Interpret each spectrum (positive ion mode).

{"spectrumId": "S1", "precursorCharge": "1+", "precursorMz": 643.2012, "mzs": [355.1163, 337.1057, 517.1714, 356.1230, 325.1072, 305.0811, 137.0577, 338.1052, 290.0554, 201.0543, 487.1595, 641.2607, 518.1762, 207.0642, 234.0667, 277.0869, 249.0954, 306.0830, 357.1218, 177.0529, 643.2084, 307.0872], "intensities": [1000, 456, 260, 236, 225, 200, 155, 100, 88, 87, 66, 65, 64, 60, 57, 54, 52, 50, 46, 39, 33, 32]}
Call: Ion formula C32H35O14+; adduct and structure open. Likely class: 2-arylbenzofuran flavonoids. Estimated probability 0.98. It comes off at 3.3 min.
Assigned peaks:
  201.0543 = C12H9O3+
  207.0642 = C11H11O4+
  249.0954 = C10H17O7+
  277.0869 = C18H13O3+
  305.0811 = C19H13O4+
  325.1072 = C19H17O5+
  337.1057 = C20H17O5+
  355.1163 = C20H19O6+
  487.1595 = C25H27O10+
  517.1714 = C26H29O11+
  643.2084 = precursor

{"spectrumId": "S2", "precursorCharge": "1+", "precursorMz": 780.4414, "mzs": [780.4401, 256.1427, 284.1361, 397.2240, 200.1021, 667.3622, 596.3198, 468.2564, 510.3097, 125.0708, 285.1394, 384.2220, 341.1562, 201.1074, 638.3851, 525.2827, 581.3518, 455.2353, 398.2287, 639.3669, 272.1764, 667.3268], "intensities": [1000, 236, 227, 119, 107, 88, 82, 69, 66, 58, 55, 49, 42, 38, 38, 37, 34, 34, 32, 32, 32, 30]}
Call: Ion C39H58N9O8+, likely [M+H]+ of C39H57N9O8; structure open. Likely class: Carboxylic acids and derivatives. Estimated probability 0.91. It comes off at 4.7 min.
Assigned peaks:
  125.0708 = C6H9N2O+
  200.1021 = C8H14N3O3+
  667.3622 = C38H47N6O5+
  780.4401 = precursor

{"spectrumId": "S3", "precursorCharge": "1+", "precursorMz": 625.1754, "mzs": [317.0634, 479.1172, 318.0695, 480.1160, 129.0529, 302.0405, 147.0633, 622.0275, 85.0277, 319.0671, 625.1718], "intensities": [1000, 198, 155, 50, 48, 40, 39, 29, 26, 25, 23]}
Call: [M+H]+, C28H32O16, COc1cc(-c2oc3cc(O)cc(O)c3c(=O)c2OC2OC(COC3OC(C)C(O)C(O)C3O)C(O)C(O)C2O)ccc1O, isorhamnetin-3-O-rutinoside [level 2] No standard was run, so an isomer is possible. Class: Phenylpropanoids and polyketides / Flavonoids. It comes off at 2.7 min.
Assigned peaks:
  85.0277 = C4H5O2+
  317.0634 = C16H13O7+
  479.1172 = C22H23O12+

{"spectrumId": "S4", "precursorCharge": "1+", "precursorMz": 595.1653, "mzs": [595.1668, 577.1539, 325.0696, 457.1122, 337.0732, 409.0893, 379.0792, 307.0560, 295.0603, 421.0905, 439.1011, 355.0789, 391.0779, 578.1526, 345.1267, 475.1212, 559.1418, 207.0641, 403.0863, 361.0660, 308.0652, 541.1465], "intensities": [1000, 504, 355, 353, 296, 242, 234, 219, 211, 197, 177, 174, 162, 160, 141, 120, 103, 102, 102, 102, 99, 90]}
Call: Tentative: Vicenin 2 (C27H30O15, [M+H]+), O=c1cc(-c2ccc(O)cc2)oc2c(C3OC(CO)C(O)C(O)C3O)c(O)c(C3OC(CO)C(O)C(O)C3O)c(O)c12, or a close isomer. Alternative with the same formula: 5,7-dihydroxy-3-(4-hydroxyphenyl)-6,8-bis[3,4,5-trihydroxy-6-(hydroxymethyl)oxan-2-yl]chromen-4-one (O=c1c(-c2ccc(O)cc2)coc2c(C3OC(CO)C(O)C(O)C3O)c(O)c(C3OC(CO)C(O)C(O)C3O)c(O)c12). It comes off at 1.9 min.
Assigned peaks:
  295.0603 = C17H11O5+
  325.0696 = C18H13O6+
  337.0732 = C12H17O11+
  355.0789 = C19H15O7+
  403.0863 = C16H19O12+
  457.1122 = C23H21O10+
  475.1212 = C23H23O11+
  559.1418 = C27H27O13+ loss of 2 H2O
  577.1539 = C27H29O14+ loss of H2O
  595.1668 = precursor

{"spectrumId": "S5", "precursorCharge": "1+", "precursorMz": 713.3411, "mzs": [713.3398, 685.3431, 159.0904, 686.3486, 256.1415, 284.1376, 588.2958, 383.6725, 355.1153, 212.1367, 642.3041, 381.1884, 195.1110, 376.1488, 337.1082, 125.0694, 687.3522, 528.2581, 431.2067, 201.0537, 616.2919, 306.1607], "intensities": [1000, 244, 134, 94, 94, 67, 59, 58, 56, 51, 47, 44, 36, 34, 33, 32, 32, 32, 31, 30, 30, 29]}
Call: Ion C37H45N8O7+, likely [M+H]+ of C37H44N8O7; structure open. Likely class: Carboxylic acids and derivatives. Estimated probability 0.96. It comes off at 3.9 min.
Possible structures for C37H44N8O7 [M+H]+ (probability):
  21% CC1NC(=O)CNC(=O)CNC(=O)C(Cc2ccccc2)NC(=O)C(Cc2c[nH]c3ccccc23)NC(=O)C2CCCN2C(=O)C2CCCN2C1=O (in silico)
  79% something else
Assigned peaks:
  159.0904 = C10H11N2+
  201.0537 = C12H9O3+
  212.1367 = C5H18N5O4+
  306.1607 = C19H20N3O+
  616.2919 = C32H38N7O6+ loss of C5H7NO
  642.3041 = C34H40N7O6+ loss of C3H5NO
  685.3431 = C36H45N8O6+ loss of CO
  713.3398 = precursor

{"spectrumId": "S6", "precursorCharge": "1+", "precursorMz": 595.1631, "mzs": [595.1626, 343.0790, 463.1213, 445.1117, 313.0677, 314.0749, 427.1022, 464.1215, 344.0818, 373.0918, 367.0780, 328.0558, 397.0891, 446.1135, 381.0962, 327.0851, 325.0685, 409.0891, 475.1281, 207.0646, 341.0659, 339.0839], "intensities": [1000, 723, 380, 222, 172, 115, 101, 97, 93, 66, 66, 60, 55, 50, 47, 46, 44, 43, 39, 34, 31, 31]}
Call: Ion formula C27H31O15+; adduct and structure open. Likely class: Flavonoids. Estimated probability 1.00. It comes off at 2.5 min.
Assigned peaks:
  207.0646 = C11H11O4+
  313.0677 = C17H13O6+
  325.0685 = C18H13O6+
  327.0851 = C18H15O6+
  339.0839 = C19H15O6+
  341.0659 = C18H13O7+
  343.0790 = C18H15O7+
  367.0780 = C20H15O7+
  373.0918 = C19H17O8+
  381.0962 = C21H17O7+
  397.0891 = C21H17O8+
  427.1022 = C22H19O9+
  445.1117 = C22H21O10+
  463.1213 = C22H23O11+
  595.1626 = precursor

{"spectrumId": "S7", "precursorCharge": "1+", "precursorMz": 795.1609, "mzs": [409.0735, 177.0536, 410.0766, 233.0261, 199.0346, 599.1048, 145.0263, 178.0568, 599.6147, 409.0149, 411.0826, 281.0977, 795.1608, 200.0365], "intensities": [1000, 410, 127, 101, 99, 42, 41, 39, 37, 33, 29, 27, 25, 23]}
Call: Ion formula C32H36NaO22+; adduct and structure open. Estimated probability 0.97. It comes off at 1.5 min.
Assigned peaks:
  145.0263 = C7H6NaO2+
  177.0536 = C10H9O3+
  199.0346 = C10H8NaO3+
  233.0261 = C6H10NaO8+
  795.1608 = precursor

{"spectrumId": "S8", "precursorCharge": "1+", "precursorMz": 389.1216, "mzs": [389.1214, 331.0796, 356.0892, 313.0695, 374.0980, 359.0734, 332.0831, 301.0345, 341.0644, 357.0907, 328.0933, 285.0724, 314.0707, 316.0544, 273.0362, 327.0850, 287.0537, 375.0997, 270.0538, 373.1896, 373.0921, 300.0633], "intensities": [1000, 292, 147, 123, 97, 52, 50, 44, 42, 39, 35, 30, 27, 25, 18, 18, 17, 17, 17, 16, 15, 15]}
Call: Formula C20H20O8, ion [M+H]+. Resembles Artemetin (COc1ccc(-c2oc3cc(OC)c(OC)c(O)c3c(=O)c2OC)cc1OC) but not peak for peak; possibly an isomer. It comes off at 5.3 min.
Assigned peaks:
  301.0345 = C15H9O7+ loss of C5H12O
  313.0695 = C17H13O6+ loss of C3H8O2
  327.0850 = C18H15O6+ loss of C2H6O2
  331.0796 = C17H15O7+ loss of C3H6O
  341.0644 = C18H13O7+ loss of C2H8O
  359.0734 = C18H15O8+ loss of C2H6
  373.0921 = C19H17O8+ loss of CH4
  389.1214 = precursor

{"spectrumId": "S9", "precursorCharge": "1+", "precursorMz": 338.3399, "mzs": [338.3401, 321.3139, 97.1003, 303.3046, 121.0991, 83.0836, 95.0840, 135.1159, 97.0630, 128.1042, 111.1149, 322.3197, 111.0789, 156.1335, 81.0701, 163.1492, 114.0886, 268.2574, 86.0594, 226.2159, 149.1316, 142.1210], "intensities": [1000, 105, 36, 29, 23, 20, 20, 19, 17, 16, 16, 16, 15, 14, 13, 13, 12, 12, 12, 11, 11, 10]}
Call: Ion C22H44NO+, likely [M+H]+ of C22H43NO; structure open. Likely class: Fatty Acyls. Estimated probability 0.97. It comes off at 11.4 min.
Assigned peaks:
  81.0701 = C6H9+
  86.0594 = C4H8NO+
  95.0840 = C7H11+
  97.1003 = C7H13+
  111.0789 = C7H11O+
  135.1159 = C10H15+
  149.1316 = C11H17+
  163.1492 = C12H19+
  226.2159 = C14H28NO+
  303.3046 = C22H39+ loss of H2O + NH3
  321.3139 = C22H41O+ loss of NH3
  338.3401 = precursor

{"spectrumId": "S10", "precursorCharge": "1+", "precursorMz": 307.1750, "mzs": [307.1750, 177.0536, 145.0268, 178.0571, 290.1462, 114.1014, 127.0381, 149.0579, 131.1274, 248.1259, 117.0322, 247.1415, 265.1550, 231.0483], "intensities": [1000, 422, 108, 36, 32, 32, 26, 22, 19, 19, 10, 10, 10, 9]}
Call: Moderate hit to Feruloyl agmatine, COc1cc(C=CC(=O)NCCCCN=C(N)N)ccc1O; C15H22N4O3 as [M+H]+. The formula is firmer than the structure. Class: Cinnamic acids and derivatives. It comes off at 1.7 min.
Assigned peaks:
  114.1014 = C5H12N3+
  177.0536 = C10H9O3+
  307.1750 = precursor

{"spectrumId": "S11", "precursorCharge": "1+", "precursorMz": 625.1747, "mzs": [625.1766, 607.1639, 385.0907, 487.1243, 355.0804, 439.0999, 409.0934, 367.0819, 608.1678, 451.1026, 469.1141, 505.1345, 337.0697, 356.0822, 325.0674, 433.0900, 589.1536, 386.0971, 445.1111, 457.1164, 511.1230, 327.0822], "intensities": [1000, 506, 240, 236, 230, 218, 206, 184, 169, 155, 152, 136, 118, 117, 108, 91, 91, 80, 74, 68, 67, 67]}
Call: Ion formula C28H33O16+; adduct and structure open. Estimated probability 0.99. It comes off at 1.9 min.
Assigned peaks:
  325.0674 = C18H13O6+
  337.0697 = C19H13O6+
  355.0804 = C19H15O7+
  367.0819 = C20H15O7+
  385.0907 = C20H17O8+
  409.0934 = C15H21O13+
  445.1111 = C22H21O10+
  457.1164 = C16H25O15+
  469.1141 = C17H25O15+
  505.1345 = C24H25O12+
  511.1230 = C26H23O11+
  589.1536 = C28H29O14+ loss of 2 H2O
  607.1639 = C28H31O15+ loss of H2O
  625.1766 = precursor

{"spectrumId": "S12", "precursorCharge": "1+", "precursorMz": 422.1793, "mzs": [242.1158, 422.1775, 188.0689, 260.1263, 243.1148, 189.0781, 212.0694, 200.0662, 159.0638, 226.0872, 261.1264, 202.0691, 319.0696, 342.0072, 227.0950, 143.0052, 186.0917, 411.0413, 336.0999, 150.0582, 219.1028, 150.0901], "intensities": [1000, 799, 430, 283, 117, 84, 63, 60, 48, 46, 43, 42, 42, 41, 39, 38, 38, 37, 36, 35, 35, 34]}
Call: Ion C21H28NO8+, likely [M+H]+ of C21H27NO8; structure open. Estimated probability 0.94. It comes off at 2.5 min.
Assigned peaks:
  159.0638 = C7H11O4+
  188.0689 = C11H10NO2+
  202.0691 = C8H12NO5+
  212.0694 = C13H10NO2+
  226.0872 = C14H12NO2+
  242.1158 = C15H16NO2+
  243.1148 = C19H15+
  260.1263 = C15H18NO3+
  261.1264 = C19H17O+
  422.1775 = precursor

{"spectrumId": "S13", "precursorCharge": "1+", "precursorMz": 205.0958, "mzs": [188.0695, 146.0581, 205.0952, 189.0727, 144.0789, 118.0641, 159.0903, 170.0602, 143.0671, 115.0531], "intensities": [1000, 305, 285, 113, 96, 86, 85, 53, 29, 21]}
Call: Level 2: Tryptophan | C11H12N2O2 | [M+H]+ | NC(Cc1c[nH]c2ccccc12)C(=O)O The spectrum does not separate it from O=C(O)CNCc1c[nH]c2ccccc12. It comes off at 1.3 min.
Assigned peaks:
  118.0641 = C8H8N+ loss of C3H5NO2
  159.0903 = C10H11N2+ loss of CH2O2
  170.0602 = C11H8NO+ loss of H2O + NH3
  188.0695 = C11H10NO2+ loss of NH3
  205.0952 = precursor

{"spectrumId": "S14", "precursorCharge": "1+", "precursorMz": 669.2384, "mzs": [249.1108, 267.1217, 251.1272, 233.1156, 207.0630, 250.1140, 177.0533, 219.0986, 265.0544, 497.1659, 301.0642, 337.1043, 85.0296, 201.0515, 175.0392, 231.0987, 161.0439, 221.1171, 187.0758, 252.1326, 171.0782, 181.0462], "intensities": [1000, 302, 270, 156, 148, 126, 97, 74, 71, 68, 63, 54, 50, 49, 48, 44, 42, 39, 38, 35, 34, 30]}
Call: Ion C31H41O16+, likely [M+H]+ of C31H40O16; structure open. Estimated probability 0.94. It comes off at 2.8 min.
Possible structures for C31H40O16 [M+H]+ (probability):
  16% COc1cc(C2c3c(cc(OC)c(O)c3OC)CC(CO)C2COC2OC(COC(=O)CC(=O)O)C(O)C(O)C2O)cc(OC)c1O (in silico)
  4% COc1cc(C2c3c(cc(OC)c(O)c3OC)CC(COC3OC(COC(=O)CC(=O)O)C(O)C(O)C3O)C2CO)cc(OC)c1O (in silico)
  80% something else
Assigned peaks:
  85.0296 = C4H5O2+
  161.0439 = C6H9O5+
  175.0392 = C10H7O3+
  177.0533 = C10H9O3+
  233.1156 = C14H17O3+
  249.1108 = C14H17O4+
  251.1272 = C14H19O4+
  265.0544 = C9H13O9+
  267.1217 = C14H19O5+
  337.1043 = C20H17O5+
  497.1659 = C23H29O12+

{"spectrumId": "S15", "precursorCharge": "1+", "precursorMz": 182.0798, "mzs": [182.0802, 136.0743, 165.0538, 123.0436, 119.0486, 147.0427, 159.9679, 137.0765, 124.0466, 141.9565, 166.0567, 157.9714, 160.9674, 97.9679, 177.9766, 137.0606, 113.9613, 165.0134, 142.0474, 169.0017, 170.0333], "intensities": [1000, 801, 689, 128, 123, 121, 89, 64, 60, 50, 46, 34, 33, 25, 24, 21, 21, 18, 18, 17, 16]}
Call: Best structure, with high confidence: Tyrosine, NC(Cc1ccc(O)cc1)C(=O)O (C9H11NO3, [M+H]+). Likely class: Carboxylic acids and derivatives. Estimated probability 0.92. It comes off at 0.4 min.
Possible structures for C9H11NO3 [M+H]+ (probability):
  92% Tyrosine, NC(Cc1ccc(O)cc1)C(=O)O
  8% something else
Assigned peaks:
  119.0486 = C8H7O+ loss of CH5NO2
  123.0436 = C7H7O2+ loss of C2H5NO
  136.0743 = C8H10NO+ tyrosine immonium
  147.0427 = C9H7O2+ loss of H2O + NH3
  165.0538 = C9H9O3+ loss of NH3
  182.0802 = precursor

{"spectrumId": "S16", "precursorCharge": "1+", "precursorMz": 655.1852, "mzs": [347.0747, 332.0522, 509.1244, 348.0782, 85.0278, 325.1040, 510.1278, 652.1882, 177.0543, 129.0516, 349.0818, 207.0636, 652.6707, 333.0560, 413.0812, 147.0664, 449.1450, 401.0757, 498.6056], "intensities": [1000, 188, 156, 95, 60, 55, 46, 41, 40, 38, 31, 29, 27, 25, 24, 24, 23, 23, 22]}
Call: Ion formula C29H35O17+; adduct and structure open. Likely class: Flavonoids. Estimated probability 1.00. It comes off at 2.7 min.
Assigned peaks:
  85.0278 = C4H5O2+
  325.1040 = C19H17O5+
  347.0747 = C17H15O8+
  509.1244 = C23H25O13+

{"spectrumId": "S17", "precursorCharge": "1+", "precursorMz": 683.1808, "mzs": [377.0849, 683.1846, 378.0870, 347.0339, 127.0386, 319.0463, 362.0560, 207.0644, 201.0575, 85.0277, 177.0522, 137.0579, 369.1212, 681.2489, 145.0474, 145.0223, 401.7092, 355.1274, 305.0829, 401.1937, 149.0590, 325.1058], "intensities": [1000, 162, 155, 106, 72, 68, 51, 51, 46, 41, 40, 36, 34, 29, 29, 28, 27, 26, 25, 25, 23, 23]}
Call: Ion C30H35O18+, likely [M+H]+ of C30H34O18; structure open. Estimated probability 0.91. It comes off at 3.0 min.
Assigned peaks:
  85.0277 = C4H5O2+
  127.0386 = C6H7O3+
  207.0644 = C11H11O4+
  319.0463 = C15H11O8+
  377.0849 = C18H17O9+
  683.1846 = precursor

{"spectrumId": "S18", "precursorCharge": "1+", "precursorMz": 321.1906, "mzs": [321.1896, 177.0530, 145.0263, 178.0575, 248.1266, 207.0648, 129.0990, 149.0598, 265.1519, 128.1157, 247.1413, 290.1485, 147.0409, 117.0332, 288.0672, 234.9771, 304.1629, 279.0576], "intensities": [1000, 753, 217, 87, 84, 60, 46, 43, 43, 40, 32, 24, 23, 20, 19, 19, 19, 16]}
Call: Ion C16H25N4O3+, likely [M+H]+ of C16H24N4O3; structure open. Likely class: Cinnamic acids and derivatives. Estimated probability 0.96. It comes off at 1.9 min.
Possible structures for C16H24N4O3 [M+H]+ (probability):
  20% CN=C(N)NCCCCNC(=O)C=Cc1ccc(O)c(OC)c1 (in silico)
  80% something else
Assigned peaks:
  149.0598 = C9H9O2+
  248.1266 = C14H18NO3+ loss of C2H7N3
  321.1896 = precursor

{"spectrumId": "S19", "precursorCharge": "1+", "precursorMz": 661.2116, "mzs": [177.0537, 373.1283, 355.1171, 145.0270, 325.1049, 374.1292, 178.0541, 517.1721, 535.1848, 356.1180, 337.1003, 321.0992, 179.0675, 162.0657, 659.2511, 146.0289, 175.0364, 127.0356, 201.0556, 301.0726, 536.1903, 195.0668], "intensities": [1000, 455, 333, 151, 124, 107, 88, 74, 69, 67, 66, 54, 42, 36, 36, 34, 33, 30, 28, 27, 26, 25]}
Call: Ion formula C32H37O15+; adduct and structure open. Estimated probability 0.98. It comes off at 2.6 min.
Assigned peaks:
  145.0270 = C9H5O2+
  177.0537 = C10H9O3+
  321.0992 = C16H17O7+
  325.1049 = C19H17O5+
  355.1171 = C20H19O6+
  373.1283 = C20H21O7+
  517.1721 = C26H29O11+
  535.1848 = C26H31O12+

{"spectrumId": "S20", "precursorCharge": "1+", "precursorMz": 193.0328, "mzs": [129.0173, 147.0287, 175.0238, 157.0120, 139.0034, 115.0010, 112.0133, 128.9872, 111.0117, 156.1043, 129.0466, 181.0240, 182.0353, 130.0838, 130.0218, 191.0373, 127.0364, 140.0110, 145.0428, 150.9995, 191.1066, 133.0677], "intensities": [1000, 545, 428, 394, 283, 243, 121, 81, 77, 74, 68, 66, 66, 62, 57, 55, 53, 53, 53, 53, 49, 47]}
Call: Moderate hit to Citric acid, O=C(O)CC(O)(CC(=O)O)C(=O)O; C6H8O7 as [M+H]+. The formula is firmer than the structure. It comes off at 0.4 min.
Assigned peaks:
  129.0173 = C5H5O4+ loss of CH2O2 + H2O
  147.0287 = C5H7O5+ loss of CH2O2
  157.0120 = C6H5O5+ loss of 2 H2O
  175.0238 = C6H7O6+ loss of H2O

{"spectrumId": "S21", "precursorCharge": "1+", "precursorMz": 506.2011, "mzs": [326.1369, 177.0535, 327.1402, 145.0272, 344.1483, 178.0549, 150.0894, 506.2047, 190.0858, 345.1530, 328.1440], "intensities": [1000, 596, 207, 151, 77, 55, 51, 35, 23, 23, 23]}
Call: Ion C25H32NO10+, likely [M+H]+ of C25H31NO10; structure open. Likely class: Fatty Acyls. Estimated probability 0.99. It comes off at 2.4 min.
Assigned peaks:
  145.0272 = C9H5O2+
  177.0535 = C10H9O3+
  326.1369 = C19H20NO4+
  344.1483 = C19H22NO5+
  506.2047 = precursor

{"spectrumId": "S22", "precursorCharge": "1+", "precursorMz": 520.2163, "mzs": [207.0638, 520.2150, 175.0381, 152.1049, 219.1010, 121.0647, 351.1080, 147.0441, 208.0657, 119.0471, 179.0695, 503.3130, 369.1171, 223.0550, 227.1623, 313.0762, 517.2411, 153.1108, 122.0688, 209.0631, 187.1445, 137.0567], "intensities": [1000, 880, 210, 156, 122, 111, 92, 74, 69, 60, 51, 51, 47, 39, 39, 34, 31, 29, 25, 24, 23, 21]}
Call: Ion formula C26H34NO10+; adduct and structure open. Likely class: Cinnamic acids and derivatives. Estimated probability 0.99. It comes off at 2.2 min.
Assigned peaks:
  121.0647 = C8H9O+
  147.0441 = C9H7O2+
  175.0381 = C10H7O3+
  179.0695 = C10H11O3+
  207.0638 = C11H11O4+
  219.1010 = C13H15O3+
  351.1080 = C17H19O8+
  369.1171 = C17H21O9+
  520.2150 = precursor

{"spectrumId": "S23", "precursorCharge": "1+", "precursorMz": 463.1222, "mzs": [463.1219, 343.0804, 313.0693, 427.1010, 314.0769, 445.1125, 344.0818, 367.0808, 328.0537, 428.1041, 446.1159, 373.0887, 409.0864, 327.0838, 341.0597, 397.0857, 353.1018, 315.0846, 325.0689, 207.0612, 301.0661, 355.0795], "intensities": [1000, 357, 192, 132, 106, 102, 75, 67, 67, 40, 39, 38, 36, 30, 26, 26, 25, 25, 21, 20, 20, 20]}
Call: Ion formula C22H23O11+; adduct and structure open. Likely class: Flavonoids. Estimated probability 1.00. It comes off at 2.5 min.
Assigned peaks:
  313.0693 = C17H13O6+
  315.0846 = C17H15O6+
  325.0689 = C18H13O6+
  327.0838 = C18H15O6+
  343.0804 = C18H15O7+
  353.1018 = C20H17O6+
  355.0795 = C19H15O7+
  367.0808 = C20H15O7+ loss of C2H8O4
  373.0887 = C19H17O8+ loss of C3H6O3
  427.1010 = C22H19O9+ loss of 2 H2O
  445.1125 = C22H21O10+ loss of H2O
  463.1219 = precursor

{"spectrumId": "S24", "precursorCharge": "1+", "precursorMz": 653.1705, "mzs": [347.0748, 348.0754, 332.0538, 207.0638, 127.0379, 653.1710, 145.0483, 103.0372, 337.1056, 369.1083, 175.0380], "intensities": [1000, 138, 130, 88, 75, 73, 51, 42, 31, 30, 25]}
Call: Ion formula C29H33O17+; adduct and structure open. Estimated probability 1.00. It comes off at 3.0 min.
Assigned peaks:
  127.0379 = C6H7O3+
  145.0483 = C6H9O4+
  207.0638 = C11H11O4+
  347.0748 = C17H15O8+
  653.1710 = precursor

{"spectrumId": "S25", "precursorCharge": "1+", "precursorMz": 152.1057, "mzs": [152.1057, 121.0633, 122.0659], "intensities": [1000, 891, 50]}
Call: Ion formula C9H14NO+; adduct and structure open. Estimated probability 1.00. It comes off at 0.6 min.
Assigned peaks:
  121.0633 = C8H9O+ loss of CH5N
  152.1057 = precursor

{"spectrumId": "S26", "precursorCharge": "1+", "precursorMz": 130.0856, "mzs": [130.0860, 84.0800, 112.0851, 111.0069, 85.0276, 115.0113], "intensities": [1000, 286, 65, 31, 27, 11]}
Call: Ion C6H12NO2+, likely [M+H]+ of C6H11NO2; structure open. Likely class: Carboxylic acids and derivatives. Estimated probability 0.94. It comes off at 0.3 min.
Assigned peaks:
  84.0800 = C5H10N+ loss of CH2O2
  85.0276 = C4H5O2+ loss of C2H7N
  130.0860 = precursor

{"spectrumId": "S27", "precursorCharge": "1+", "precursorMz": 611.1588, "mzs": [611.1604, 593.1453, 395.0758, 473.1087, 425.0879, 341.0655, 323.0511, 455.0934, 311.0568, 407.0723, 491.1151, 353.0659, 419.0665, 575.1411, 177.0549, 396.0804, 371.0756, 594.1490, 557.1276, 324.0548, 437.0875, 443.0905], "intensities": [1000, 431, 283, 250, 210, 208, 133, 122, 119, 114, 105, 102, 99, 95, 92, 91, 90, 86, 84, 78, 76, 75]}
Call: Ion formula C27H31O16+; adduct and structure open. Estimated probability 1.00. It comes off at 1.7 min.
Assigned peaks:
  177.0549 = C10H9O3+
  311.0568 = C17H11O6+
  341.0655 = C18H13O7+
  353.0659 = C19H13O7+
  371.0756 = C19H15O8+
  419.0665 = C12H19O16+
  473.1087 = C23H21O11+
  491.1151 = C23H23O12+
  557.1276 = C27H25O13+ loss of 3 H2O
  575.1411 = C27H27O14+ loss of 2 H2O
  593.1453 = C27H29O15+ loss of H2O
  611.1604 = precursor

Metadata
Organism or sample type: Citrus sinensis
MS platform: maXis 4G
Preparation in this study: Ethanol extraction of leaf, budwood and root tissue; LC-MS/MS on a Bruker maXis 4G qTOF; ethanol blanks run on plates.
Study design: Ethanol extracts of sweet orange (Citrus sinensis) trees from Florida orchards were profiled by LC-MS to study citrus greening (HLB). Trees classed as survivors, sick or non-survivors were sampled across groves, rootstocks and scions, in leaf, budwood and root tissue over two years.
Sample: disease rating: 3; setting: orchard grove; strain: Temple scion; extract: ethanol; genotype: rootstock Cleopatra Mandarin; material: Roots
Study: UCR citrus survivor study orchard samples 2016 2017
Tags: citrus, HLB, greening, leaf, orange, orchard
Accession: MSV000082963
